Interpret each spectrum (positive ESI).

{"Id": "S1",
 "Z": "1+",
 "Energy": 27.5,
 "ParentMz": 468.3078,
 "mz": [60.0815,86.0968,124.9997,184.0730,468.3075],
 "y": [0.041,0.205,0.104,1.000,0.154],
 "ion": ["C3H10N+","C5H12N+","C2H6O4P+","C5H15NO4P+","C22H47NO7P+ (precursor)"]}
lysophosphatidylcholine; LPC 14:0; C22H46NO7P; [M+H]+. Branching and the place of the chain on the backbone are not determined.

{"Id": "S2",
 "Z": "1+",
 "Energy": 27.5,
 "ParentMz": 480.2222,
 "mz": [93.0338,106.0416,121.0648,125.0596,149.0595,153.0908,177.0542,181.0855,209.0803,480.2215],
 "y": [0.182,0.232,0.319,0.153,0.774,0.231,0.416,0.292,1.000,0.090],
 "ion": ["C6H5O+","C7H6O+•","C8H9O+","C7H9O2+","C9H9O2+","C9H13O2+","C10H9O3+","C10H13O3+","C11H13O4+","C24H34NO9+ (precursor)"]}
Likely formula C24H30O9 ([M+NH4]+, ion C24H34NO9+).

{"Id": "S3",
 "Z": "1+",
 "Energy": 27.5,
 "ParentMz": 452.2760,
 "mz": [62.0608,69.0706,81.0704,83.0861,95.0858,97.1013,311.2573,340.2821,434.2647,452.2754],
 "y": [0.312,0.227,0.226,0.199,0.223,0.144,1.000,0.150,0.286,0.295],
 "ion": ["C2H8NO+","C5H9+","C6H9+","C6H11+","C7H11+","C7H13+","C19H35O3+ (C2H8NO4P lost)","","","C21H43NO7P+ (precursor)"]}
Lipid: LPE 16:1 (C21H42NO7P, [M+H]+). Double-bond position and branching are not determined.

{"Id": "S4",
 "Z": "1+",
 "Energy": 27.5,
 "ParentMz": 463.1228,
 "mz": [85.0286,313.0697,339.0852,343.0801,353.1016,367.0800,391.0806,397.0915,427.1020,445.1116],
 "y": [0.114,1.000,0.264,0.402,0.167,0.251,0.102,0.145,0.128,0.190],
 "ion": ["C4H5O2+","C17H13O6+ (C5H10O5 lost)","C19H15O6+ (C3H8O5 lost)","C18H15O7+ (C4H8O4 lost)","C20H17O6+ (C2H6O5 lost)","C20H15O7+ (C2H8O4 lost)","C22H15O7+ (H8O4 lost)","C21H17O8+ (CH6O3 lost)","C22H19O9+ (2 H2O lost)","C22H21O10+ (H2O lost)"]}
Ion formula C22H23O11+; adduct and structure open.

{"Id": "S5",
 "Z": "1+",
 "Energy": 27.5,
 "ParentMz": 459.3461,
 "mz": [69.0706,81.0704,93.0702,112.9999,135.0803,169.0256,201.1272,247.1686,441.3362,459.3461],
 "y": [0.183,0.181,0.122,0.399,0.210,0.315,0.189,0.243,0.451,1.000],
 "ion": ["C5H9+","C6H9+","C7H9+","","C9H11O+","","C14H17O+","C16H23O2+","C29H45O3+ (H2O lost)","C29H47O4+ (precursor)"]}
Ion formula C29H47O4+; adduct and structure open.

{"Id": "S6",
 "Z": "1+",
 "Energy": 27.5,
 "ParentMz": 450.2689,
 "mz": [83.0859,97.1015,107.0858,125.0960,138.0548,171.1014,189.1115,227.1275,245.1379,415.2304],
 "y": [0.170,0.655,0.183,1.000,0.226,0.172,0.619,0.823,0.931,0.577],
 "ion": ["C6H11+","C7H13+","C8H11+","C8H13O+","","C9H15O3+","C9H17O4+","C12H19O4+","C12H21O5+",""]}
Ion formula C21H40NO9+; adduct and structure open.

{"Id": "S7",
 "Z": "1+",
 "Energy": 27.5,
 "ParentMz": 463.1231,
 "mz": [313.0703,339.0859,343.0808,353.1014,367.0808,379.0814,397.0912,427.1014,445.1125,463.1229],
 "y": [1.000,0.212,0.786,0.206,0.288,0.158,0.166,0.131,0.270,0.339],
 "ion": ["C17H13O6+ (C5H10O5 lost)","C19H15O6+ (C3H8O5 lost)","C18H15O7+ (C4H8O4 lost)","C20H17O6+ (C2H6O5 lost)","C20H15O7+ (C2H8O4 lost)","C21H15O7+ (CH8O4 lost)","C21H17O8+ (CH6O3 lost)","C22H19O9+ (2 H2O lost)","C22H21O10+ (H2O lost)","C22H23O11+ (precursor)"]}
[M+H]+ of Isoscoparin (C22H22O11); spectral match. COc1cc(-c2cc(=O)c3c(O)c(C4OC(CO)C(O)C(O)C4O)c(O)cc3o2)ccc1O Alternative with the same formula: Swertiajaponin (COc1cc2oc(-c3ccc(O)c(O)c3)cc(=O)c2c(O)c1C1OC(CO)C(O)C(O)C1O).

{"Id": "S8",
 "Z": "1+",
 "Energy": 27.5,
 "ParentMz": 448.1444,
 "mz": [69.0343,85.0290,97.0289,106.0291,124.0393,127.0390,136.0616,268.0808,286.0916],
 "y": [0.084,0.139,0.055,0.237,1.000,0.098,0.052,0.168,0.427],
 "ion": ["C4H5O+","C4H5O2+","C5H5O2+","C6H4NO+","C6H6NO2+","C6H7O3+","","C12H14NO6+ (C6H12O6 lost)","C12H16NO7+ (C6H10O5 lost)"]}
Ion formula C18H26NO12+; adduct and structure open.

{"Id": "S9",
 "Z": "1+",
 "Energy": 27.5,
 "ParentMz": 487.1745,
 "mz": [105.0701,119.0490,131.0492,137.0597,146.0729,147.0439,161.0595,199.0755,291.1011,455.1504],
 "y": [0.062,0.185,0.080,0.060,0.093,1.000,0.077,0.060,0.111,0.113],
 "ion": ["C8H9+","C8H7O+","C9H7O+","C8H9O2+","","C9H7O2+","C10H9O2+","C13H11O2+","C19H15O3+ (C10H12O4 lost)","C28H23O6+ (CH4O lost)"]}
Ion formula C29H27O7+; adduct and structure open.

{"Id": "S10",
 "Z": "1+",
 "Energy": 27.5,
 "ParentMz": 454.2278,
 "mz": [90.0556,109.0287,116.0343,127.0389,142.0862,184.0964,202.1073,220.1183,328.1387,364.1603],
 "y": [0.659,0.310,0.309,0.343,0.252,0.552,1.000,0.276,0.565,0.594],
 "ion": ["C3H8NO2+","C6H5O2+","C4H6NO3+","C6H7O3+","C7H12NO2+","C9H14NO3+","C9H16NO4+","C9H18NO5+","","C15H26NO9+ (C4H10O2 lost)"]}
Likely formula C19H35NO11 ([M+H]+, ion C19H36NO11+).

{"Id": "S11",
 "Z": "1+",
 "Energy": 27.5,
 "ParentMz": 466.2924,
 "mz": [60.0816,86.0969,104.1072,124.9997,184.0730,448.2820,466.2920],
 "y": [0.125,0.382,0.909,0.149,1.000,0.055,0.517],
 "ion": ["C3H10N+","C5H12N+","C5H14NO+","C2H6O4P+","C5H15NO4P+","C22H43NO6P+ (H2O lost)","C22H45NO7P+ (precursor)"]}
lysophosphatidylcholine; LPC 14:1; C22H44NO7P; [M+H]+. The chain is known only by its carbons and double bonds.

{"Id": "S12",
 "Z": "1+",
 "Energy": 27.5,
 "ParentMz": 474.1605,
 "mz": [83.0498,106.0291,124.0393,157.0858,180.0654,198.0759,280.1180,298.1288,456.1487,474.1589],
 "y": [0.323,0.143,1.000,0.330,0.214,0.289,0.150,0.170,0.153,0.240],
 "ion": ["C5H7O+","C6H4NO+","C6H6NO2+","C8H13O3+","C9H10NO3+","C9H12NO4+","C14H18NO5+ (C6H10O7 lost)","C14H20NO6+ (C6H8O6 lost)","C20H26NO11+ (H2O lost)","C20H28NO12+ (precursor)"]}
Ion formula probably C20H28NO12+.

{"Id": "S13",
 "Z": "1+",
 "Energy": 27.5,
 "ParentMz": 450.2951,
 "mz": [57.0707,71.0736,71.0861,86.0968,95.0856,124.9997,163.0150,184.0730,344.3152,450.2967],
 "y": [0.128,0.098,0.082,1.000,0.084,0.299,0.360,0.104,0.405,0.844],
 "ion": ["C4H9+","","C5H11+","C5H12N+","C7H11+","C2H6O4P+","C5H8O4P+","C5H15NO4P+","C20H42NO3+ (C2H3O3P lost)","C22H45NO6P+ (precursor)"]}
Ion formula C22H45NO6P+; adduct and structure open.

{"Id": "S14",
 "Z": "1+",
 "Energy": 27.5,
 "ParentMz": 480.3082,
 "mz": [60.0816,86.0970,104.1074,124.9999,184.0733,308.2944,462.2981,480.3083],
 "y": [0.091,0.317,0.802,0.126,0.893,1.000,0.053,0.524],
 "ion": ["C3H10N+","C5H12N+","C5H14NO+","C2H6O4P+","C5H15NO4P+","C20H38NO+ (C3H9O6P lost)","C23H45NO6P+ (H2O lost)","C23H47NO7P+ (precursor)"]}
Level 3: LPC 15:1 | C23H46NO7P | [M+H]+. Double-bond position and branching are not determined.

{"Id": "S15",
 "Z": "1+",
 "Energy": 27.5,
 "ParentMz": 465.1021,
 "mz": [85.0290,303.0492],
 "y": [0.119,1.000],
 "ion": ["C4H5O2+","C15H11O7+ (C6H10O5 lost)"]}
C21H20O12, seen as [M+H]+. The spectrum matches Hyperoside, O=c1c(OC2OC(CO)C(O)C(O)C2O)c(-c2ccc(O)c(O)c2)oc2cc(O)cc(O)c12 (MSI level 2). The spectrum does not separate it from Isoquercitroside (O=c1c(OC2OC(C(O)CO)C(O)C2O)c(-c2ccc(O)c(O)c2)oc2cc(O)cc(O)c12).

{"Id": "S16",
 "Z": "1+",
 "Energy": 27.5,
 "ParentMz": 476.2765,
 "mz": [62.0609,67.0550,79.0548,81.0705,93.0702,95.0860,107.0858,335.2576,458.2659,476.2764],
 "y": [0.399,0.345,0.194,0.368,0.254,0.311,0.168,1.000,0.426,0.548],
 "ion": ["C2H8NO+","C5H7+","C6H7+","C6H9+","C7H9+","C7H11+","C8H11+","C21H35O3+ (C2H8NO4P lost)","C23H41NO6P+ (H2O lost)","C23H43NO7P+ (precursor)"]}
Level 3: LPE 18:3 | C23H42NO7P | [M+H]+. Double-bond position and branching are not determined.

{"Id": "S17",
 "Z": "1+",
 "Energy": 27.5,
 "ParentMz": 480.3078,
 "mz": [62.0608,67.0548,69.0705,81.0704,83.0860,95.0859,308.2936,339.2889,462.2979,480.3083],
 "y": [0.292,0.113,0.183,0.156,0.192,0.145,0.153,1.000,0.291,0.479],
 "ion": ["C2H8NO+","C5H7+","C5H9+","C6H9+","C6H11+","C7H11+","","C21H39O3+ (C2H8NO4P lost)","C23H45NO6P+ (H2O lost)","C23H47NO7P+ (precursor)"]}
[M+H]+ of LPE 18:1, C23H46NO7P (rule-based lipid annotation). The chain is known only by its carbons and double bonds.

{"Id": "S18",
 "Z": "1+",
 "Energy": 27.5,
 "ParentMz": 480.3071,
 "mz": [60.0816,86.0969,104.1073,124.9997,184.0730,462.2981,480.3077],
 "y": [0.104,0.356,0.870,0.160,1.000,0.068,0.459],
 "ion": ["C3H10N+","C5H12N+","C5H14NO+","C2H6O4P+","C5H15NO4P+","C23H45NO6P+ (H2O lost)","C23H47NO7P+ (precursor)"]}
Fragments are those of a lysophosphatidylcholine. Mass fits LPC 15:1, C23H46NO7P, as [M+H]+. Double-bond position and branching are not determined.

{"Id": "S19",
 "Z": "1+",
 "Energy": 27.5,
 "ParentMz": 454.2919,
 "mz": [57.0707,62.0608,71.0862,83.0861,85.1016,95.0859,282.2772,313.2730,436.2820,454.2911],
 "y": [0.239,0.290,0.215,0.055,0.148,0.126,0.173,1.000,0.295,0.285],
 "ion": ["C4H9+","C2H8NO+","C5H11+","C6H11+","C6H13+","C7H11+","","C19H37O3+ (C2H8NO4P lost)","C21H43NO6P+ (H2O lost)","C21H45NO7P+ (precursor)"]}
LPE 16:0, C21H44NO7P, [M+H]+; lysophosphatidylethanolamine by its class-specific fragments.

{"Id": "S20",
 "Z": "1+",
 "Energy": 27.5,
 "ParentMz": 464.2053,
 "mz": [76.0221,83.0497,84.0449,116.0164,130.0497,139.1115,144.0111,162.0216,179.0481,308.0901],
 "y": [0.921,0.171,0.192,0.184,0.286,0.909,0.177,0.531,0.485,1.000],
 "ion": ["C2H6NS+","C5H7O+","C4H6NO+","C4H6NOS+","C5H8NO3+","C9H15O+","","C5H8NO3S+","C5H11N2O3S+","C10H18N3O6S+ (C9H16O2 lost)"]}
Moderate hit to 4-hydroxynonenal glutathione, CCCCCC(O)C(CC=O)SCC(NC(=O)CCC(N)C(=O)O)C(=O)NCC(=O)O; C19H33N3O8S as [M+H]+. The formula is firmer than the structure.

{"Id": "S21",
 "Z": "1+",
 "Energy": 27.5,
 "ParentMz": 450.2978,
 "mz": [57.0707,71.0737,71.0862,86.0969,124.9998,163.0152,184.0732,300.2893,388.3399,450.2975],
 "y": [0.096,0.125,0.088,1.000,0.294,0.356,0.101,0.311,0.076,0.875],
 "ion": ["C4H9+","","C5H11+","C5H12N+","C2H6O4P+","C5H8O4P+","C5H15NO4P+","C18H38NO2+ (C4H7O4P lost)","","C22H45NO6P+ (precursor)"]}
Ion formula C22H45NO6P+; adduct and structure open. Likely class: Glycerophospholipids.

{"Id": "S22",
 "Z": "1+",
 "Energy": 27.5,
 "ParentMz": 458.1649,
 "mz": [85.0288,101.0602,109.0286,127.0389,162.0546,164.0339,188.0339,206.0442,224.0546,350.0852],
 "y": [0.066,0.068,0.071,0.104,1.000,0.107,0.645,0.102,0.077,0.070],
 "ion": ["C4H5O2+","C5H9O2+","C6H5O2+","C6H7O3+","C9H8NO2+","C8H6NO3+","C10H6NO3+","C10H8NO4+","C10H10NO5+",""]}
Ion formula probably C20H28NO11+.

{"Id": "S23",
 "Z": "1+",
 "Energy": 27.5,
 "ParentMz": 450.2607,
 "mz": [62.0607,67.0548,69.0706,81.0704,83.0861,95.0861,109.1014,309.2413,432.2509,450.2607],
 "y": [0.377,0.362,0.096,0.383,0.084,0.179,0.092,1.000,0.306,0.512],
 "ion": ["C2H8NO+","C5H7+","C5H9+","C6H9+","C6H11+","C7H11+","C8H13+","C19H33O3+ (C2H8NO4P lost)","C21H39NO6P+ (H2O lost)","C21H41NO7P+ (precursor)"]}
LPE 16:2, C21H40NO7P, [M+H]+; lysophosphatidylethanolamine by its class-specific fragments.

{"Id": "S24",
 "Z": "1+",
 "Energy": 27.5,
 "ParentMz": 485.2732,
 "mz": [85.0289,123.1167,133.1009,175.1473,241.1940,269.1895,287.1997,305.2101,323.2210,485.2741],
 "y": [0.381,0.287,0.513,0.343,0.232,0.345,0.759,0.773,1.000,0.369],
 "ion": ["C4H5O2+","C9H15+","C10H13+","C13H19+","","","C19H27O2+ (C6H14O7 lost)","C19H29O3+ (C6H12O6 lost)","C19H31O4+ (C6H10O5 lost)","C25H41O9+ (precursor)"]}
Ion formula probably C25H41O9+.

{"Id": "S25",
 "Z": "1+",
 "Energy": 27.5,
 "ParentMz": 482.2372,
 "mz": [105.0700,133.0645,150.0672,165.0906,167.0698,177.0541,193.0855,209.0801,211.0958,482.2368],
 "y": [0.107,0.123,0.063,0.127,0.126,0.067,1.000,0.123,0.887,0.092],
 "ion": ["C8H9+","C9H9O+","","C10H13O2+","C9H11O3+","C10H9O3+","C11H13O3+","","C11H15O4+","C24H36NO9+ (precursor)"]}
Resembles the [M+NH4]+ spectrum of 2-(4-Allyl-2,6-dimethoxyphenoxy)-1-(3,4,5-trimethoxyphenyl)-1-propanol (C=CCc1cc(OC)c(OC(C)C(O)c2cc(OC)c(OC)c(OC)c2)c(OC)c1, m/z 436.2330); the precursor differs by +CH2O2. Formula C24H32O9, [M+NH4]+. The scaffold is a hypothesis.

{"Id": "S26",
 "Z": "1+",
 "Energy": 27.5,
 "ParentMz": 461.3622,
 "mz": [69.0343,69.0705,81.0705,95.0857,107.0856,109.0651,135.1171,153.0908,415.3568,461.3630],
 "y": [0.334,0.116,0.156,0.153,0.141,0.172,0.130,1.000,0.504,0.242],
 "ion": ["C4H5O+","C5H9+","C6H9+","C7H11+","C8H11+","C7H9O+","C10H15+","C9H13O2+","C28H47O2+ (CH2O2 lost)","C29H49O4+ (precursor)"]}
Ion formula C29H49O4+; adduct and structure open.

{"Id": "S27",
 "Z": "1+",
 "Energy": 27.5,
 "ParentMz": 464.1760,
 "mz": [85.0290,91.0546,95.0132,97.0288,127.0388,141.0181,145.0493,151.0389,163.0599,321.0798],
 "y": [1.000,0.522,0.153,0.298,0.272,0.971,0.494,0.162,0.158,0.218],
 "ion": ["C4H5O2+","C7H7+","C5H3O2+","C5H5O2+","C6H7O3+","C6H5O4+","C6H9O4+","C8H7O3+","C6H11O5+",""]}
Likely formula C19H26O12 ([M+NH4]+, ion C19H30NO12+).

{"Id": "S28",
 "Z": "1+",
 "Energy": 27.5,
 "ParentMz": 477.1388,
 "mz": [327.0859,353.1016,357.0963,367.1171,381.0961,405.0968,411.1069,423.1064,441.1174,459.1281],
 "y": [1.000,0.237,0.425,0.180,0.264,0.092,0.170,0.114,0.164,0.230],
 "ion": ["C18H15O6+ (C5H10O5 lost)","C20H17O6+ (C3H8O5 lost)","C19H17O7+ (C4H8O4 lost)","C21H19O6+ (C2H6O5 lost)","C21H17O7+ (C2H8O4 lost)","C23H17O7+ (H8O4 lost)","C22H19O8+ (CH6O3 lost)","C23H19O8+ (3 H2O lost)","C23H21O9+ (2 H2O lost)","C23H23O10+ (H2O lost)"]}
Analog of Isoscoparin (COc1cc(-c2cc(=O)c3c(O)c(C4OC(CO)C(O)C(O)C4O)c(O)cc3o2)ccc1O); mass difference +14.0157, +CH2. Ion C23H25O11+, neutral C23H24O11. Likely change: one more CH2 (methylated form or homolog).

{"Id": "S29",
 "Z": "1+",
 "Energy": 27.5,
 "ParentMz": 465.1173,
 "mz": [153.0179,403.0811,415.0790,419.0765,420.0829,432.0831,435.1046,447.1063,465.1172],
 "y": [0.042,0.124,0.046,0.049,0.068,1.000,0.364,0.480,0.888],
 "ion": ["C7H5O4+","C23H15O7+ (C2H6O2 lost)","","C23H15O8+ (C2H6O lost)","","C24H16O8+•","","C25H19O8+ (H2O lost)","C25H21O9+ (precursor)"]}
Likely formula C25H20O9 ([M+H]+, ion C25H21O9+). Likely class: 2-arylbenzofuran flavonoids.
Candidates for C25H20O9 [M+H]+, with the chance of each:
- COc1cc(C2Oc3c(O)cc(-c4cc(=O)c5c(O)cc(O)cc5o4)cc3C2CO)ccc1O (0.43)
- other (0.57)

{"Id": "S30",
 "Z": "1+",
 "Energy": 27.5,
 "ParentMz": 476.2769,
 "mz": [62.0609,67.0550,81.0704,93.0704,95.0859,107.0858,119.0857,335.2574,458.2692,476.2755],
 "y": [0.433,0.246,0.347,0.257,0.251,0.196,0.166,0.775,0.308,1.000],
 "ion": ["C2H8NO+","C5H7+","C6H9+","C7H9+","C7H11+","C8H11+","C9H11+","C21H35O3+ (C2H8NO4P lost)","","C23H43NO7P+ (precursor)"]}
Level 3: LPE 18:3 | C23H42NO7P | [M+H]+. Double-bond position and branching are not determined.

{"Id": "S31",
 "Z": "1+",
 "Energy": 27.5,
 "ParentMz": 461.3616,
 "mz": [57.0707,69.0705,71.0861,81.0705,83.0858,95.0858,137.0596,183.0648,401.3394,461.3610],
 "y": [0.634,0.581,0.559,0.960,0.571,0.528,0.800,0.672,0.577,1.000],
 "ion": ["C4H9+","C5H9+","C5H11+","C6H9+","C6H11+","C7H11+","C8H9O2+","C9H11O4+","","C29H49O4+ (precursor)"]}
Ion formula C29H49O4+; adduct and structure open.

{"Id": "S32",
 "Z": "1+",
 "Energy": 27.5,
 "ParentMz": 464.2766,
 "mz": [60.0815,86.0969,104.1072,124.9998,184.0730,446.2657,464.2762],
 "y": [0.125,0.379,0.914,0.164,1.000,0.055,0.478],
 "ion": ["C3H10N+","C5H12N+","C5H14NO+","C2H6O4P+","C5H15NO4P+","C22H41NO6P+ (H2O lost)","C22H43NO7P+ (precursor)"]}
Lipid: LPC 14:2 (C22H42NO7P, [M+H]+). Double-bond position and branching are not determined.

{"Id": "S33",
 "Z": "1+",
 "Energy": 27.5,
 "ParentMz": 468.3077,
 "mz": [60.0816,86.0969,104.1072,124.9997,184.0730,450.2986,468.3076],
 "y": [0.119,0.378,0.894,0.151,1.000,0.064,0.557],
 "ion": ["C3H10N+","C5H12N+","C5H14NO+","C2H6O4P+","C5H15NO4P+","C22H45NO6P+ (H2O lost)","C22H47NO7P+ (precursor)"]}
[M+H]+ of LPC 14:0, C22H46NO7P (rule-based lipid annotation).

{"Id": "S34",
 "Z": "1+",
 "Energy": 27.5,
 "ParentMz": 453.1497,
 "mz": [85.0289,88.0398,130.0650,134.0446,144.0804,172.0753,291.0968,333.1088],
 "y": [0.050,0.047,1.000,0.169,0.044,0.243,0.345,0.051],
 "ion": ["C4H5O2+","C3H6NO2+","C9H8N+","C4H8NO4+","C10H10N+","C11H10NO+","C14H15N2O5+ (C6H10O5 lost)","C16H17N2O6+ (C4H8O4 lost)"]}
Likely formula C20H24N2O10 ([M+H]+, ion C20H25N2O10+).
Candidates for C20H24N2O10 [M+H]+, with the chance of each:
- O=C(O)CC(NC(=O)Cc1cn(C2OC(CO)C(O)C(O)C2O)c2ccccc12)C(=O)O (in silico) (0.16)
- other (0.84)

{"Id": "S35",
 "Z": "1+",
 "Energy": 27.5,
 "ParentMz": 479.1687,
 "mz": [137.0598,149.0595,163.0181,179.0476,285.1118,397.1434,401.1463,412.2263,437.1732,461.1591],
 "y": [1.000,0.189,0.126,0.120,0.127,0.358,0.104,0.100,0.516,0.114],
 "ion": ["C8H9O2+","C9H9O2+","","C6H4FN6+","C10H14FN6O3+ (C11H6N4 lost)","C19H18FN6O3+ (C2H2N4 lost)","C20H17N8O2+ (CH3FN2O lost)","","C20H20FN9O2+•","C21H18FN10O2+ (H2O lost)"]}
Precursor ion composition C21H20FN10O3+; no structure assigned.

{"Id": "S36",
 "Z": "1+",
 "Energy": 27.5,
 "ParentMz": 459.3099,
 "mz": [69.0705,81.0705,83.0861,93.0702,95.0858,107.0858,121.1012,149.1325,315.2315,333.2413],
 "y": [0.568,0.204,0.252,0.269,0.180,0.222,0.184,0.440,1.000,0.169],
 "ion": ["C5H9+","C6H9+","C6H11+","C7H9+","C7H11+","C8H11+","C9H13+","C11H17+","C21H31O2+ (C7H12O3 lost)","C21H33O3+ (C7H10O2 lost)"]}
Ion formula C28H43O5+; adduct and structure open.

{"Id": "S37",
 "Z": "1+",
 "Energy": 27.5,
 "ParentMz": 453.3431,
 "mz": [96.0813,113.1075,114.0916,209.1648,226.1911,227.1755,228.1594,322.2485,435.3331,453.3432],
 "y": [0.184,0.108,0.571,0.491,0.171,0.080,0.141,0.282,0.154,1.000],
 "ion": ["C6H10N+","C6H13N2+","C6H12NO+","C12H21N2O+","C12H24N3O+","C12H23N2O2+","C12H22NO3+","C18H32N3O2+ (C6H13NO2 lost)","C24H43N4O3+ (H2O lost)","C24H45N4O4+ (precursor)"]}
Ion formula C24H45N4O4+; adduct and structure open. Likely class: Lactams.

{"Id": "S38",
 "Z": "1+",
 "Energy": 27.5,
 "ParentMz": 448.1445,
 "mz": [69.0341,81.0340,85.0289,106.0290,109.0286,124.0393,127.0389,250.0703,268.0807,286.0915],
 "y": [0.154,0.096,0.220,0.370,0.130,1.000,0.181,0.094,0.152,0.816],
 "ion": ["C4H5O+","C5H5O+","C4H5O2+","C6H4NO+","C6H5O2+","C6H6NO2+","C6H7O3+","C12H12NO5+ (C6H14O7 lost)","C12H14NO6+ (C6H12O6 lost)","C12H16NO7+ (C6H10O5 lost)"]}
Ion formula C18H26NO12+; adduct and structure open.

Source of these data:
Organism listed for the study: Oryza sativa
Instrument: Q Exactive
Study: Reference metabolome of Oryza sativa, several tissues, redundant spectra removed
